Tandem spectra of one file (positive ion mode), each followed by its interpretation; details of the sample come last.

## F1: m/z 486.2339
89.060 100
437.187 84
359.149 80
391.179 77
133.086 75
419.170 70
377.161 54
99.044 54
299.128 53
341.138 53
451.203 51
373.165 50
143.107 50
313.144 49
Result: Ion formula C23H36NO10+; adduct and structure open. RT 7.4 min.
Peaks:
- 89.060: C4H9O2+
- 99.044: C5H7O2+
- 133.086: C6H13O3+
- 143.107: C8H15O2+
- 341.138: C20H21O5+
- 359.149: C20H23O6+
- 373.165: C21H25O6+
- 377.161: C20H25O7+
- 419.170: C22H27O8+ (loss of CH9NO2)

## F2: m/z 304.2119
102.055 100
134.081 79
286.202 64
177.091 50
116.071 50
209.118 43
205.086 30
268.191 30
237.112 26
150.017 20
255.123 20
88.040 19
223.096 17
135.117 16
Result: Ion formula C15H30NO5+; adduct and structure open. RT 7.5 min.
Peaks:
- 88.040: C3H6NO2+
- 102.055: C4H8NO2+
- 116.071: C5H10NO2+
- 134.081: C5H12NO3+
- 135.117: C10H15+
- 209.118: C12H17O3+ (loss of C3H13NO2)
- 268.191: C15H26NO3+ (loss of 2 H2O)
- 286.202: C15H28NO4+ (loss of H2O)

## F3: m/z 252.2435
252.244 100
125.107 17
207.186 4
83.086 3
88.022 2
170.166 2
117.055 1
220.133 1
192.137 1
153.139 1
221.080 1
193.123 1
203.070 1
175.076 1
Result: C15H30N3+; most likely C15H29N3 as [M+H]+. No structure assigned. RT 7.5 min.
Candidates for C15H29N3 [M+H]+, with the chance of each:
- 51% 2,3-dicyclohexyl-1,1-dimethylguanidine, CN(C)C(=NC1CCCCC1)NC1CCCCC1
- 49% none of these
Peaks:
- 83.086: C6H11+
- 125.107: C7H13N2+
- 153.139: C9H17N2+ (loss of C6H13N)
- 170.166: C9H20N3+ (loss of C6H10)
- 207.186: C13H23N2+ (loss of C2H7N)
- 252.244: precursor

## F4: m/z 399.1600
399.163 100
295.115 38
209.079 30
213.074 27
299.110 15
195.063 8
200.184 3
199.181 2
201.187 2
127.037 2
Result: Unassigned. RT 7.5 min.

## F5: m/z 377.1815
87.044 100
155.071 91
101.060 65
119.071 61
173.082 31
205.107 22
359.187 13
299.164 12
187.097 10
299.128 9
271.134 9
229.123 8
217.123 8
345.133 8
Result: C17H29O9+; most likely C17H28O9 as [M+H]+. No structure assigned. RT 7.5 min.
Peaks:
- 87.044: C4H7O2+
- 101.060: C5H9O2+
- 119.071: C5H11O3+
- 155.071: C8H11O3+
- 173.082: C8H13O4+
- 187.097: C9H15O4+
- 205.107: C9H17O5+
- 217.123: C14H17O2+
- 229.123: C15H17O2+

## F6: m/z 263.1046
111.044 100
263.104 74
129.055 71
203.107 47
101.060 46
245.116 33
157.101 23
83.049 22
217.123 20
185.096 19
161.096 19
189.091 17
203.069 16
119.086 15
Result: Ion formula C16H16NaO2+; adduct and structure open. Another ion of the same compound would help confirm this. RT 7.4 min.
Peaks:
- 83.049: C5H7O+
- 101.060: C5H9O2+
- 111.044: C6H7O2+
- 119.086: C9H11+
- 157.101: C12H13+
- 161.096: C11H13O+
- 185.096: C13H13O+ (loss of C3H3NaO)
- 189.091: C12H13O2+ (loss of C4H3Na)
- 203.107: C13H15O2+ (loss of C3HNa)
- 263.104: precursor

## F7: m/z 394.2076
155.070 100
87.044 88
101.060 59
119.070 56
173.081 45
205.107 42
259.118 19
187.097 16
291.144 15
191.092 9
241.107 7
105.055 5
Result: C17H32NO9+; most likely C17H28O9 as [M+NH4]+. No structure assigned. RT 7.5 min.
Peaks:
- 87.044: C4H7O2+
- 101.060: C5H9O2+
- 105.055: C4H9O3+
- 119.070: C5H11O3+
- 155.070: C8H11O3+
- 173.081: C8H13O4+
- 187.097: C9H15O4+
- 191.092: C8H15O5+
- 205.107: C9H17O5+
- 259.118: C12H19O6+
- 291.144: C13H23O7+

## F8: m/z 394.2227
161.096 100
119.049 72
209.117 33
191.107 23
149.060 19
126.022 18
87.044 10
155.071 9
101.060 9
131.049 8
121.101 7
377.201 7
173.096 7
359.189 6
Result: C21H32NO6+; most likely C21H28O6 as [M+NH4]+. No structure assigned. RT 7.5 min.
Candidates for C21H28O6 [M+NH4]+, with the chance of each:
- 32% Bisphenol A bis(2,3-dihydroxypropyl) ether, CC(C)(c1ccc(OCC(O)CO)cc1)c1ccc(OCC(O)CO)cc1
- 4% CC(C)(c1ccccc1OCC(O)CO)c1ccccc1OCC(O)CO
- 64% none of these
Peaks:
- 87.044: C4H7O2+
- 101.060: C5H9O2+
- 119.049: C8H7O+
- 121.101: C9H13+
- 131.049: C9H7O+
- 149.060: C9H9O2+
- 155.071: C8H11O3+
- 161.096: C11H13O+
- 173.096: C12H13O+
- 191.107: C12H15O2+
- 209.117: C12H17O3+

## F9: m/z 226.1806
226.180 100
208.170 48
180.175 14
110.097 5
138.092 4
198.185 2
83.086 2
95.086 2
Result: Ion formula C13H24NO2+; adduct and structure open. RT 7.5 min.
Peaks:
- 83.086: C6H11+
- 110.097: C7H12N+
- 138.092: C8H12NO+ (loss of C5H12O)
- 180.175: C12H22N+ (loss of CH2O2)
- 198.185: C12H24NO+ (loss of CO)
- 208.170: C13H22NO+ (loss of H2O)
- 226.180: precursor

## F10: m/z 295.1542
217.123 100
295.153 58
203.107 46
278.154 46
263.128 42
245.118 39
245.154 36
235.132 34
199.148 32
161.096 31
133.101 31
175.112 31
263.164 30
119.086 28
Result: Ion formula C16H23O5+; adduct and structure open. RT 7.5 min.
Peaks:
- 119.086: C9H11+
- 133.101: C10H13+
- 161.096: C11H13O+
- 175.112: C12H15O+
- 199.148: C15H19+ (loss of CH4O5)
- 203.107: C13H15O2+ (loss of C3H8O3)
- 217.123: C14H17O2+ (loss of C2H6O3)
- 235.132: C14H19O3+ (loss of C2H4O2)
- 245.118: C15H17O3+ (loss of CH6O2)
- 263.128: C15H19O4+ (loss of CH4O)
- 295.153: precursor

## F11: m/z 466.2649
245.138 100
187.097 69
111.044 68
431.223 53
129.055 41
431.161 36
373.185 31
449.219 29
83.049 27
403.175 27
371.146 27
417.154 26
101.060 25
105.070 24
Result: C21H40NO10+; most likely C21H36O10 as [M+NH4]+. No structure assigned. RT 7.4 min.
Peaks:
- 83.049: C5H7O+
- 101.060: C5H9O2+
- 105.070: C8H9+
- 111.044: C6H7O2+
- 129.055: C6H9O3+
- 187.097: C9H15O4+
- 245.138: C12H21O5+
- 373.185: C18H29O8+ (loss of C3H11NO2)

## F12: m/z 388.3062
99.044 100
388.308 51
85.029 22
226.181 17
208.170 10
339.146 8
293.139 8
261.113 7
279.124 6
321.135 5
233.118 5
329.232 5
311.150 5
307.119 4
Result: Ion formula C21H42NO5+; adduct and structure open. RT 7.5 min.
Peaks:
- 85.029: C4H5O2+
- 99.044: C5H7O2+
- 208.170: C13H22NO+
- 226.181: C13H24NO2+
- 329.232: C18H33O5+ (loss of C3H9N)
- 388.308: precursor

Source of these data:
Source given for the study: environmental samples
Instrument: Q Exactive
Setting: coral reef, Moorea
Material: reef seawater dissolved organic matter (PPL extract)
Extract: solid-phase extraction (PPL)
Data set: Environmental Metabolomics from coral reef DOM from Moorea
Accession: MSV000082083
